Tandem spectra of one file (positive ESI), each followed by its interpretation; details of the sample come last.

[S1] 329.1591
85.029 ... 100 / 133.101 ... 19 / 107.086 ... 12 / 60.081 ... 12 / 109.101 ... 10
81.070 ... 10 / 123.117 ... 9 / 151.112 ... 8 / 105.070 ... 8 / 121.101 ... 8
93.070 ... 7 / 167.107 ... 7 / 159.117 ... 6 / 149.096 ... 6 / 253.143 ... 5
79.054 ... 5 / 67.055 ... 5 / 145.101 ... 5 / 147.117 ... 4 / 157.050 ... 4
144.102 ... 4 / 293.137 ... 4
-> Composition C16H25O7+; not identified further. RT 176 s.

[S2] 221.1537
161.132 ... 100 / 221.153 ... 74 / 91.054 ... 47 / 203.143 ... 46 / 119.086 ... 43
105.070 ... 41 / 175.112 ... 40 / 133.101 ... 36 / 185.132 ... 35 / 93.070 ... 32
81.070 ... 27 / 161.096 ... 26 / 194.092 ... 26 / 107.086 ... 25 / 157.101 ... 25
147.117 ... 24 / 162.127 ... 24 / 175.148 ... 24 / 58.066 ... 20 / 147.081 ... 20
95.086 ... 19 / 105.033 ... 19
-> Composition C14H21O2+; not identified further. RT 187 s.

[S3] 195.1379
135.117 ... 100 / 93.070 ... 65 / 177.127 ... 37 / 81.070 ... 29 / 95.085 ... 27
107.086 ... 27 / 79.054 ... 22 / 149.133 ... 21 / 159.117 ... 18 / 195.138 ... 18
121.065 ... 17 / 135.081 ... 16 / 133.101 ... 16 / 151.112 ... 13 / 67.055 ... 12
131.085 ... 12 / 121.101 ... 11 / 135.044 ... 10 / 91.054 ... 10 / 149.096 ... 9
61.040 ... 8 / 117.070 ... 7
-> Composition C12H19O2+; not identified further. RT 186 s.

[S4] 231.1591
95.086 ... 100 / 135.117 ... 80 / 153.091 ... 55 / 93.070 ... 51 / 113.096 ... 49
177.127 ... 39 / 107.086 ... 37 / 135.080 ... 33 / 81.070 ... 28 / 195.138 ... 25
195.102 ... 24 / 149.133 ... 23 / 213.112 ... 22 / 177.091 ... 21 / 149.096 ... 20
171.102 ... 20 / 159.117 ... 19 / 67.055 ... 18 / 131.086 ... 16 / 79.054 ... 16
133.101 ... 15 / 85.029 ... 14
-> Ion C12H23O4+, likely [M+H]+ of C12H22O4; structure open. RT 177 s.

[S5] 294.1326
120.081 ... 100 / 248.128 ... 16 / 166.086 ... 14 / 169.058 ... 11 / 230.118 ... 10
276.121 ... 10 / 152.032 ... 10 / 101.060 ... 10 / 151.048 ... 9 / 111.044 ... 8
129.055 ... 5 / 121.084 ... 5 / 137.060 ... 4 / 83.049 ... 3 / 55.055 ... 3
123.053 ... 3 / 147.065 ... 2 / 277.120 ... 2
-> Ion C15H20NO5+, likely [M+H]+ of C15H19NO5; structure open. Class: Carboxylic acids and derivatives. RT 187 s.
Candidates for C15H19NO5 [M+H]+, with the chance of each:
  6-[(1-carboxy-2-phenylethyl)amino]-6-oxohexanoic acid, O=C(O)CCCCC(=O)NC(Cc1ccccc1)C(=O)O (in silico), p=0.22
  none of these, p=0.78

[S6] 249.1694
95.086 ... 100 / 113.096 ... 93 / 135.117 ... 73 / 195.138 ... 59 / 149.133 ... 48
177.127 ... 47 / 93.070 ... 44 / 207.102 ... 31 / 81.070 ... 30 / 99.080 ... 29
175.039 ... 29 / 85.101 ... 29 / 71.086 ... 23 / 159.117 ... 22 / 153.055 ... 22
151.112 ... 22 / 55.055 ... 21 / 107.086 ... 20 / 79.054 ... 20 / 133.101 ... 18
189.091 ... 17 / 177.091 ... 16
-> Fragment formulas: 195.138 C12H19O2+, 135.117 C10H15+, 113.096 C7H13O+, 95.086 C7H11+. Ion C12H25O5+, likely [M+H]+ of C12H24O5; structure open. RT 187 s.

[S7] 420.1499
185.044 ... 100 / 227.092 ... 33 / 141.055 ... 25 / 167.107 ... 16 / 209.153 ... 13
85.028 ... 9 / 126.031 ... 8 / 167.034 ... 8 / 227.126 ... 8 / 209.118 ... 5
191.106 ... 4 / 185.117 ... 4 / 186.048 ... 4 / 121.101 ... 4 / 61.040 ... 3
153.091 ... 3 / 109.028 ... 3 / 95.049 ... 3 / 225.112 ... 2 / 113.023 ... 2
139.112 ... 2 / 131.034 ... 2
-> Ion C17H26NO11+, likely [M+NH4]+ of C17H22O11; structure open. RT 183 s.

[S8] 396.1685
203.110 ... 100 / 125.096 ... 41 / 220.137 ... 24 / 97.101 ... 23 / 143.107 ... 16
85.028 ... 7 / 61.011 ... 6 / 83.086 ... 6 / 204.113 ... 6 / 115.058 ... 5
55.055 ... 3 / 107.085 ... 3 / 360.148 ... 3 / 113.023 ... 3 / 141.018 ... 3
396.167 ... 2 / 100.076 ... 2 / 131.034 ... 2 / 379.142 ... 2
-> Fragments: 220.137 C10H22NO2S+, 203.110 C10H19O2S+, 125.096 C8H13O+. Tentative composition C16H30NO8S+. RT 179 s.

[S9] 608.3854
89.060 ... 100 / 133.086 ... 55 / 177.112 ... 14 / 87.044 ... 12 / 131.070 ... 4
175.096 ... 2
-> Tentative: HO-PEG13-OH (C26H54O14, [M+NH4]+), OCCOCCOCCOCCOCCOCCOCCOCCOCCOCCOCCOCCOCCO, or a close isomer. RT 183 s.

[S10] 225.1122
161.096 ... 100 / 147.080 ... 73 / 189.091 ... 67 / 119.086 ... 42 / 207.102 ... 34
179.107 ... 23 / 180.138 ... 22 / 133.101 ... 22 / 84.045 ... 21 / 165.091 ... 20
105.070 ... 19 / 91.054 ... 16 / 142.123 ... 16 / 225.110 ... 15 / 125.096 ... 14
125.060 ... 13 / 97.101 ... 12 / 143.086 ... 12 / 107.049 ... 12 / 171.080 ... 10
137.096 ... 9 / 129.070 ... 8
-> Composition C12H17O4+; not identified further. RT 188 s.

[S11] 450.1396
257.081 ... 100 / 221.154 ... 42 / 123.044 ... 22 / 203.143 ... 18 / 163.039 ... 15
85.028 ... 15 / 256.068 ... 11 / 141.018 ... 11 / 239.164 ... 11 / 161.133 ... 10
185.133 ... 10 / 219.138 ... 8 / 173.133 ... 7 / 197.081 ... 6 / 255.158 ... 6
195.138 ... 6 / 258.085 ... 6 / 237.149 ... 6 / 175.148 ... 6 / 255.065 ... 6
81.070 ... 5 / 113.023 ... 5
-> Assigned ions: 257.081 C15H13O4+, 203.143 C14H19O+, 163.039 C9H7O3+, 123.044 C7H7O2+. Ion C21H24NO10+, likely [M+NH4]+ of C21H20O10; structure open. RT 179 s.

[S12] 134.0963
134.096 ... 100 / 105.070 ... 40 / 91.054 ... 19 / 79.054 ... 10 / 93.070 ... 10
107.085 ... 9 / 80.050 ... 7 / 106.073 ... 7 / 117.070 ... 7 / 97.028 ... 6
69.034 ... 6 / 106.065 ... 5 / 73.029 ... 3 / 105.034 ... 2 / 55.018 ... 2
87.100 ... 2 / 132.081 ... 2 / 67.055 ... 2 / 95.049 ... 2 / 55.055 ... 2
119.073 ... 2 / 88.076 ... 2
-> Assigned ions: 105.070 C8H9+, 91.054 C7H7+, 79.054 C6H7+. Composition C9H12N+; not identified further. Possibly formed in the source. RT 185 s.

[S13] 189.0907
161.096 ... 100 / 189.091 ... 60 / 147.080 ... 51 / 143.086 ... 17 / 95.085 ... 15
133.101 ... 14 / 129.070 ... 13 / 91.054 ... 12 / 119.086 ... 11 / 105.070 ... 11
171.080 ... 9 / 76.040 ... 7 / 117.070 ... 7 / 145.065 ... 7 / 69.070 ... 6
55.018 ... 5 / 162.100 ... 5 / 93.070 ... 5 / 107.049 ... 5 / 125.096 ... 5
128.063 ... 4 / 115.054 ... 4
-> Fragments: 161.096 C11H13O+, 147.080 C10H11O+, 143.086 C11H11+, 133.101 C10H13+, 129.070 C10H9+, 91.054 C7H7+. Composition C12H13O2+; not identified further. RT 189 s.

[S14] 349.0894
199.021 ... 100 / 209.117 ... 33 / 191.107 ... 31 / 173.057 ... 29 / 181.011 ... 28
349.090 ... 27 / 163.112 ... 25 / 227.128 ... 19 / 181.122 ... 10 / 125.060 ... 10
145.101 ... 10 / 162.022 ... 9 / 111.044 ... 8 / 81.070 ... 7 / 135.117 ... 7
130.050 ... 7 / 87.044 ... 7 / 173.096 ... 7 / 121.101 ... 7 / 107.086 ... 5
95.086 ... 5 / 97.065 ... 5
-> Ion C15H18NaO8+, likely [M+Na]+ of C15H18O8; structure open. RT 182 s.

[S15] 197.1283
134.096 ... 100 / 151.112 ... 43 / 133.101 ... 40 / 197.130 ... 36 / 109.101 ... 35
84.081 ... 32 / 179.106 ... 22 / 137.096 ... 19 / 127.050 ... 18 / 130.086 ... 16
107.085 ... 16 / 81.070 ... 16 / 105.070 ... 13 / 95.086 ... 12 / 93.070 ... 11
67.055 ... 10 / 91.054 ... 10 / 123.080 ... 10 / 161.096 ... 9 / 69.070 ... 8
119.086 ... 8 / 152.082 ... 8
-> Ion C10H17N2O2+, likely [M+H]+ of C10H16N2O2; structure open. RT 185 s.
Candidates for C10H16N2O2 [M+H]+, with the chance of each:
  alpha-Amino-1H-pyrrole-1-hexanoic acid, NC(CCCCn1cccc1)C(=O)O, p=0.35
  Amyclenomycin, NC1C=CC(CCC(N)C(=O)O)C=C1, p=0.11
  none of these, p=0.54

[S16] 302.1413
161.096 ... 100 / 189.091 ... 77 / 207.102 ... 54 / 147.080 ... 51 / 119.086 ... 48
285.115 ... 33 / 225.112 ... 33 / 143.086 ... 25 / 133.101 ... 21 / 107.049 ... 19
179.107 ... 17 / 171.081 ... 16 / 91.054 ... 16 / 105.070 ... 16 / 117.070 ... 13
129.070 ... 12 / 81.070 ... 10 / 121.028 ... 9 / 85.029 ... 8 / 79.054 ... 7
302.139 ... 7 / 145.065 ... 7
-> Peaks explained: 285.115 C14H21O4S+, 207.102 C12H15O3+, 189.091 C12H13O2+, 161.096 C11H13O+, 147.080 C10H11O+, 119.086 C9H11+. Composition C14H24NO4S+; not identified further. RT 182 s.

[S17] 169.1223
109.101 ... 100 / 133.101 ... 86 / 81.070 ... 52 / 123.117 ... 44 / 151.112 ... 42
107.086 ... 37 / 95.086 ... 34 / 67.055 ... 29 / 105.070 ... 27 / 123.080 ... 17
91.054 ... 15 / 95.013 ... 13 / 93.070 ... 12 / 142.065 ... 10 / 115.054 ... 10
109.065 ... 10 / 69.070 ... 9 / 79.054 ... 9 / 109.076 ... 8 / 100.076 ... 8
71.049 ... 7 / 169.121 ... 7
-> Composition C10H17O2+; not identified further. Class: Lactones. RT 186 s.

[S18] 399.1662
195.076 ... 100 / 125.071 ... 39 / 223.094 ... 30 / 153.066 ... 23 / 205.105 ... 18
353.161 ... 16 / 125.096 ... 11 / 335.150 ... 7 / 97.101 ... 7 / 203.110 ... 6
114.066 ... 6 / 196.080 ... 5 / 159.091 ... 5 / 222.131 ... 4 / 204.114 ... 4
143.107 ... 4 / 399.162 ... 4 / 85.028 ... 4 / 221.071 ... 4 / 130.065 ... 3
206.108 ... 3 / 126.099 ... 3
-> Fragments: 353.161 C19H21N4O3+, 195.076 C9H11N2O3+, 153.066 C7H9N2O2+, 125.071 C6H9N2O+. Ion C20H23N4O5+, likely [M+H]+ of C20H22N4O5; structure open. RT 179 s.
Candidates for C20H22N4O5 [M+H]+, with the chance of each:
  O=C(CC1NC(=O)C2CCCN2C1=O)NC(Cc1c[nH]c2ccccc12)C(=O)O (in silico), p=0.21
  none of these, p=0.79

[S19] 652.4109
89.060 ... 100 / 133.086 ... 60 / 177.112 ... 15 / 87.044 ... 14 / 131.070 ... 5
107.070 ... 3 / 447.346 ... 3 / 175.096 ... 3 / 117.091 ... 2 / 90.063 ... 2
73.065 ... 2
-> Main product ions: 177.112 C8H17O4+, 133.086 C6H13O3+, 89.060 C4H9O2+, 87.044 C4H7O2+. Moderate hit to HO-PEG14-OH, OCCOCCOCCOCCOCCOCCOCCOCCOCCOCCOCCOCCOCCOCCO; C28H58O15 as [M+NH4]+. The formula is firmer than the structure. RT 188 s.

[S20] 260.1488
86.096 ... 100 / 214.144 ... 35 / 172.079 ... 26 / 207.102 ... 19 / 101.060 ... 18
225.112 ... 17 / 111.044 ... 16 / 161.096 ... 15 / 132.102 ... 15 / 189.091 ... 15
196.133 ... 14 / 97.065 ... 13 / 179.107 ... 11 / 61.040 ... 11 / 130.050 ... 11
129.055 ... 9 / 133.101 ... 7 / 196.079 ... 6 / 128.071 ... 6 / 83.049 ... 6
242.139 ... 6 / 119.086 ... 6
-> Fragment formulas: 214.144 C11H20NO3+, 86.096 C5H12N+. Ion C12H22NO5+, likely [M+H]+ of C12H21NO5; structure open. RT 177 s.
Candidates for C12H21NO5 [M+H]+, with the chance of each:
  6-[(1-carboxy-3-methylbutyl)amino]-6-oxohexanoic acid, CC(C)CC(NC(=O)CCCCC(=O)O)C(=O)O (in silico), p=0.05
  CCC(C)C(NC(=O)CCCCC(=O)O)C(=O)O (in silico), p=0.05
  none of these, p=0.90

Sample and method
Species: Homo sapiens
MS platform: Q Exactive
Preparation in this study: Urine analyzed by C18 reversed-phase UHPLC on a Q Exactive mass spectrometer in positive ionization mode.
This injection: clinical group: type 1 diabetes; material: urine; method: C18 RP-UHPLC positive mode, Q Exactive
Dataset: SEED Grants - - Urine
Keywords: GNPS, Urine, SEED Grants, Metabolomics
Accession: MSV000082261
